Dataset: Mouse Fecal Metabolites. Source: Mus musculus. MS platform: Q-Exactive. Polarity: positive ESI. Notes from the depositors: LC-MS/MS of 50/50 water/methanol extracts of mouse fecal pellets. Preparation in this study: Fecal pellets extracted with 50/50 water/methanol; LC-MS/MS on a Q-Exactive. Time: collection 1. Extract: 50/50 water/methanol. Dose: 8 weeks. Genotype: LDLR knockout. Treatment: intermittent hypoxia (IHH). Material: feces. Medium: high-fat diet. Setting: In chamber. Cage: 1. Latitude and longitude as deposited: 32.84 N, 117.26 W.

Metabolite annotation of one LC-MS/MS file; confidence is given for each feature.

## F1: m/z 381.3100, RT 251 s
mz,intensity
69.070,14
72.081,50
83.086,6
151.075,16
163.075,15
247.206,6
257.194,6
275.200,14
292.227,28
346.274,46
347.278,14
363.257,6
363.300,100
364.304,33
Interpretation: C22H41N2O3+; most likely C22H40N2O3 as [M+H]+. No structure assigned.

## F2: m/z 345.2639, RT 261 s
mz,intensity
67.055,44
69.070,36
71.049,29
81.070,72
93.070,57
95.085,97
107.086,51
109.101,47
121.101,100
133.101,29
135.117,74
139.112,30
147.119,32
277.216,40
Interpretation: Peaks explained: 135.117 C10H15+, 95.085 C7H11+, 93.070 C7H9+, 81.070 C6H9+. C19H37O5+; most likely C19H36O5 as [M+H]+. No structure assigned. Class: Fatty Acyls.

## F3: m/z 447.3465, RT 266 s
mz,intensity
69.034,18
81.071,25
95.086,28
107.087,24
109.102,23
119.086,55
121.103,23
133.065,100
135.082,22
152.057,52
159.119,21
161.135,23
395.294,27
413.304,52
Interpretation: Composition C28H47O4+; not identified further.

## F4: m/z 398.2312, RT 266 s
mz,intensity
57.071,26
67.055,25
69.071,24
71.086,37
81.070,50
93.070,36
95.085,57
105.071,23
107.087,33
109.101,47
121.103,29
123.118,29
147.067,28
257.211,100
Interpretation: lysophosphatidylethanolamine; LPE 12:0; C17H36NO7P; [M+H]+.

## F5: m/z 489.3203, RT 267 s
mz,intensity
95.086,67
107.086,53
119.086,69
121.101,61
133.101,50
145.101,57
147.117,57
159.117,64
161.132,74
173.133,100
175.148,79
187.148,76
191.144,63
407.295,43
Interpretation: Main product ions: 175.148 C13H19+, 173.133 C13H17+. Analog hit: ilexgeninA | CC1CCC2(C(=O)O)CCC3(C)C(=CCC4C5(C)CCC(O)C(C)(C(=O)O)C5CCC43C)C2C1(C)O | [M+H]+ | delta -14.0157 | -CH2. That gives C29H44O6 ([M+H]+). The link is tentative.

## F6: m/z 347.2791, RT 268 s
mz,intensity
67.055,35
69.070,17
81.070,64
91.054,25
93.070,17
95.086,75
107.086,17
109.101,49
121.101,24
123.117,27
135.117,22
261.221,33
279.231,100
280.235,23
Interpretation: Assigned ions: 279.231 C18H31O2+, 95.086 C7H11+. C19H39O5+; most likely C19H38O5 as [M+H]+. No structure assigned. Class: Fatty Acyls.
Candidates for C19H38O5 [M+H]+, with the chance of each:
- methyl 9,10,18-trihydroxyoctadecanoate, COC(=O)CCCCCCCC(O)C(O)CCCCCCCCO, p=0.04
- 9,18-dihydroxy-10-methoxyoctadecanoic acid, COC(CCCCCCCCO)C(O)CCCCCCCC(=O)O, p=0.04
- 10,18-dihydroxy-9-methoxyoctadecanoic acid, COC(CCCCCCCC(=O)O)C(O)CCCCCCCCO, p=0.04
- something else, p=0.88

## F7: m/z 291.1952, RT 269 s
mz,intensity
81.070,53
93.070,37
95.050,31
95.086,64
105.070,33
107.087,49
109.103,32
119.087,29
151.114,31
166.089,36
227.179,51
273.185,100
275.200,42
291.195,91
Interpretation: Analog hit: FA 18:2;O3 | [M+H-2H2O]+ | delta -2.0157 | -H2. Ion formula C18H27O3+. The link is tentative.

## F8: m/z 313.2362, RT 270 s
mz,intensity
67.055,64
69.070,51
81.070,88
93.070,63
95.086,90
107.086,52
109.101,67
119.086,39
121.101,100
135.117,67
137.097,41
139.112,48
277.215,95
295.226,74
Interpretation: Fragments: 277.215 C18H29O2+, 95.086 C7H11+, 81.070 C6H9+. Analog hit: FA 18:2;O3 | [M+H-H2O]+ | delta +2.0157 | +H2. That gives C18H33O4+. Suggests two more hydrogens (a reduced form). The scaffold is a hypothesis.

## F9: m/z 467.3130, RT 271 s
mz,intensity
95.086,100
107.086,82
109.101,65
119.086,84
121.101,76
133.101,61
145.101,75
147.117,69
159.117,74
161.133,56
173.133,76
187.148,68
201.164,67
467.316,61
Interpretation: Fragments: 173.133 C13H17+, 119.086 C9H11+, 107.086 C8H11+, 95.086 C7H11+. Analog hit: enoxolone | CC1(C(=O)O)CCC2(C)CCC3(C)C(=CC(=O)C4C5(C)CCC(O)C(C)(C)C5CCC43C)C2C1 | [M+H-H2O]+ | delta +13.9793 | +O -H2. Ion formula C30H43O4+. Likely change: CH2 oxidized to a carbonyl. Treat the relationship as a lead only.

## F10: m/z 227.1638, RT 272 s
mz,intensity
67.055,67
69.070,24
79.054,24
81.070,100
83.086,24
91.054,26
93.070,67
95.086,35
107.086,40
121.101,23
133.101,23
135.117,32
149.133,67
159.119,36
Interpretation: Main product ions: 149.133 C11H17+, 93.070 C7H9+, 81.070 C6H9+, 67.055 C5H7+. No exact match. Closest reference: Dodecanedioic acid, O=C(O)CCCCCCCCCCC(=O)O ([M+H-H2O]+ 213.1485), shifted by +14.0157 (+CH2). That gives C13H23O3+. The link is tentative.

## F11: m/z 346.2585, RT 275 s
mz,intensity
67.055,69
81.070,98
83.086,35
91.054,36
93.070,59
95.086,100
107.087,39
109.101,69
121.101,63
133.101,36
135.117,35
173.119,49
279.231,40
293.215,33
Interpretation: Fragments: 95.086 C7H11+, 81.070 C6H9+. Composition C18H36NO5+; not identified further.

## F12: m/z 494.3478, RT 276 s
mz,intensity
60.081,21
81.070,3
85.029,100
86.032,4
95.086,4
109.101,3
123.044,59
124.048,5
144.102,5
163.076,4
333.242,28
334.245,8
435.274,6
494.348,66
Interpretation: CAR 21:4;O2, C28H47NO6, [M+H]+; acylcarnitine by its class-specific fragments.

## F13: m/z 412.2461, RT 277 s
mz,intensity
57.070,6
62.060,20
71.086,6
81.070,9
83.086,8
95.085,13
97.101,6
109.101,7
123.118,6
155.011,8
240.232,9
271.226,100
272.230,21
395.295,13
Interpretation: lysophosphatidylethanolamine; LPE 13:0; C18H38NO7P; [M+H]+.

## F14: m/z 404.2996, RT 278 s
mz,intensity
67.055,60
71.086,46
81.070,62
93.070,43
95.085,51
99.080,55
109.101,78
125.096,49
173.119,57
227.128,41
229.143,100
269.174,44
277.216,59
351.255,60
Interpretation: Composition C21H42NO6+; not identified further.

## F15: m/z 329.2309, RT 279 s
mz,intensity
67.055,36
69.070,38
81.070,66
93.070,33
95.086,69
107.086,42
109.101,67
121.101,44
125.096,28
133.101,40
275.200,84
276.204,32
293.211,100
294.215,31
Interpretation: Fragments: 293.211 C18H29O3+, 275.200 C18H27O2+, 95.086 C7H11+. Composition C18H33O5+; not identified further. Class: Fatty Acyls.

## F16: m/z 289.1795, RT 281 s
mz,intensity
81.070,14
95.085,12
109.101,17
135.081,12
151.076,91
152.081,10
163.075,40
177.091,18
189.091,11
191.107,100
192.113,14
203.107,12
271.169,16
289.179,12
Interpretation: Composition C18H25O3+; not identified further.

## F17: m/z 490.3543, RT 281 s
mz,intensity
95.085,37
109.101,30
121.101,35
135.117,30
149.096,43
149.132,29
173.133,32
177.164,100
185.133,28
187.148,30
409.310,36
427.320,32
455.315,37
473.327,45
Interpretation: C29H48NO5+; most likely C29H44O5 as [M+NH4]+. No structure assigned.

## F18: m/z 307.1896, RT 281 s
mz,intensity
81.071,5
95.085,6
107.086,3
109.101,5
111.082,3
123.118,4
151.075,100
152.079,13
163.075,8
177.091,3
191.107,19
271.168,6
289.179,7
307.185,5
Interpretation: Fragment formulas: 289.179 C18H25O3+, 191.107 C12H15O2+, 163.075 C10H11O2+, 151.075 C9H11O2+, 109.101 C8H13+, 95.085 C7H11+. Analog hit: 5'-Carboxy-alpha-chromanol | Cc1c(C)c2c(c(C)c1O)CCC(C)(CCCC(C)C(=O)O)O2 | [M+H]+ | delta -14.0157 | -CH2. Ion C18H27O4+, neutral C18H26O4. The link is tentative.

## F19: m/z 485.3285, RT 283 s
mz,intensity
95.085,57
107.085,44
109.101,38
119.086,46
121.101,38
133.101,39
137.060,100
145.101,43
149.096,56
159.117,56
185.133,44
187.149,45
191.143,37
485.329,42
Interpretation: Fragments: 137.060 C8H9O2+, 95.085 C7H11+. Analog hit: a known compound | COC(=O)C1(C)CCC2(C)CCC3(C)C(=C2C1)CC(=O)C1C2(C)CCC(=O)C(C)(C)C2CCC13C | [M+H]+ | delta +1.9793 | +O -CH2. Formula C30H44O5, [M+H]+. Treat the relationship as a lead only.

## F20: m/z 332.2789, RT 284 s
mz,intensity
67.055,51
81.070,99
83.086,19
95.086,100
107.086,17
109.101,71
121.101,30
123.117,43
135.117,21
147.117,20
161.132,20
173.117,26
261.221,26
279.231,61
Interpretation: C18H38NO4+; most likely C18H34O4 as [M+NH4]+. No structure assigned.

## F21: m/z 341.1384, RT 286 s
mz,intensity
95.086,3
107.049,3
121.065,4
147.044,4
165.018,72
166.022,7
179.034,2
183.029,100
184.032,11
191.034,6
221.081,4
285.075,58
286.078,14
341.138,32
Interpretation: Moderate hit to 8-Prenylnaringenin, CC(C)=CCc1c(O)cc(O)c2c1OC(c1ccc(O)cc1)CC2=O; C20H20O5 as [M+H]+. The formula is firmer than the structure. The isomer 6-Prenylnaringenin (CC(C)=CCc1c(O)cc2c(c1O)C(=O)CC(c1ccc(O)cc1)O2) fits about as well. Belongs to Phenylpropanoids and polyketides > Flavonoids.

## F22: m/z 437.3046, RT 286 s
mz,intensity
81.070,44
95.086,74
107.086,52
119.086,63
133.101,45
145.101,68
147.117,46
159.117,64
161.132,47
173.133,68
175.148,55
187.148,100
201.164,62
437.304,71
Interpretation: Fragments: 187.148 C14H19+, 173.133 C13H17+, 145.101 C11H13+, 95.086 C7H11+. Composition C29H41O3+; not identified further.

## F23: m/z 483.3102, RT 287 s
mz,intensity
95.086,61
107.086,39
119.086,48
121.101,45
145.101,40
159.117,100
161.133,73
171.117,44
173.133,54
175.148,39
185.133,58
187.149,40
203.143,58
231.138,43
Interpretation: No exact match. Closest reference: Arjungenin, CC1(C)CCC2(C(=O)O)CCC3(C)C(=CCC4C5(C)CC(O)C(O)C(C)(CO)C5CCC43C)C2C1O ([M+H-H2O]+ 487.3418), shifted by -4.0313 (-H4). That gives C30H43O5+. Treat the relationship as a lead only.

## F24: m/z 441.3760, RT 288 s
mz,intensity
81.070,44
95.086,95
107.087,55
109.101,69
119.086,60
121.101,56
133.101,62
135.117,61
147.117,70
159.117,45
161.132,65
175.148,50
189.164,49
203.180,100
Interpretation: Composition C30H49O2+; not identified further. Class: Prenol lipids.

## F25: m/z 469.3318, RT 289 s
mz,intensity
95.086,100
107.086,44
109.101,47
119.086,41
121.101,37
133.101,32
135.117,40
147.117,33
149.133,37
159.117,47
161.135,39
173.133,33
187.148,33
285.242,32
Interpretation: C30H45O4+; most likely C30H44O4 as [M+H]+. No structure assigned. Class: Prenol lipids.
Candidates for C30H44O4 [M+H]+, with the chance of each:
- CC1(C(=O)O)CCC2(C)CCC3(C)C(=C2C1)CC(=O)C1C2(C)CCC(=O)C(C)(C)C2CCC13C, p=0.08
- CC1(C)CCC23CCC4(C)C(CCC5C6(C)CC(=O)C(=O)C(C)(C)C6CCC54C)C2C1OC3=O, p=0.03
- something else, p=0.89

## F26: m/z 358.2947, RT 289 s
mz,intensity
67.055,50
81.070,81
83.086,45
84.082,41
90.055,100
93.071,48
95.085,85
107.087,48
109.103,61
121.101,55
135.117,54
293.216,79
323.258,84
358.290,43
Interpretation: Fragments: 323.258 C20H35O3+, 109.103 C8H13+, 95.085 C7H11+, 81.070 C6H9+. Composition C20H40NO4+; not identified further.

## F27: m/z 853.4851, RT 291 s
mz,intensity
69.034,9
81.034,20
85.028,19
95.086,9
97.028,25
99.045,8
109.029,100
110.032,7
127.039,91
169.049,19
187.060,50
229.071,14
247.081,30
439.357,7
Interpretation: C45H73O15+; most likely C45H72O15 as [M+H]+. No structure assigned.

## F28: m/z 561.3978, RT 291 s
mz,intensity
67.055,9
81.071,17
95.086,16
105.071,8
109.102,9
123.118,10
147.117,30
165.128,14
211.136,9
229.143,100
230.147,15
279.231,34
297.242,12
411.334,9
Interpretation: Fragments: 279.231 C18H31O2+, 229.143 C12H21O4+, 147.117 C11H15+, 81.071 C6H9+. C30H57O9+; most likely C30H56O9 as [M+H]+. No structure assigned.

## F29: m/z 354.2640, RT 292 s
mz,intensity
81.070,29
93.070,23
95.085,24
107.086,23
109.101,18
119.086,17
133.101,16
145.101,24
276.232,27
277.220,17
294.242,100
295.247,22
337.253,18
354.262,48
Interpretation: Assigned ions: 294.242 C18H32NO2+, 276.232 C18H30NO+, 81.070 C6H9+. Composition C20H36NO4+; not identified further.

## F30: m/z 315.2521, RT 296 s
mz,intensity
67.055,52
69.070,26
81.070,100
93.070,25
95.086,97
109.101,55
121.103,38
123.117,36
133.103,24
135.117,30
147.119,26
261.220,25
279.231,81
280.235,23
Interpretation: C18H35O4+; most likely C18H34O4 as [M+H]+. No structure assigned.
Candidates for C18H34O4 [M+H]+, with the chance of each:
- 18-hydroxy-(9,10)-epoxy-octadecanoate, O=C(O)CCCCCCCC1OC1CCCCCCCCO, p=0.10
- something else, p=0.90

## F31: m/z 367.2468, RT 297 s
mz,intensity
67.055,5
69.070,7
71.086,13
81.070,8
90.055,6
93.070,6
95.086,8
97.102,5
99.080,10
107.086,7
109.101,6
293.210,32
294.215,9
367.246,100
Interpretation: Composition C21H35O5+; not identified further.

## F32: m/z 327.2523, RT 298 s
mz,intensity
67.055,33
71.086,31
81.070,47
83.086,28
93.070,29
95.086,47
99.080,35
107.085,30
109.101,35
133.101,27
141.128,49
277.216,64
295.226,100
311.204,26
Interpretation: Main product ions: 295.226 C18H31O3+, 277.216 C18H29O2+, 95.086 C7H11+. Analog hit: FA 18:1;O methyl ester | [M+H-H2O]+ | delta +31.9898 | +O2. That gives C19H35O4+. The formula is firmer than the structure.

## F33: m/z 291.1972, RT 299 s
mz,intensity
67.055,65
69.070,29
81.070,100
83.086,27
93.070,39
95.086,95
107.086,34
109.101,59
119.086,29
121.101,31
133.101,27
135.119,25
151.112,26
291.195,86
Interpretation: Fragment formulas: 95.086 C7H11+, 81.070 C6H9+, 67.055 C5H7+. Composition C18H27O3+; not identified further.
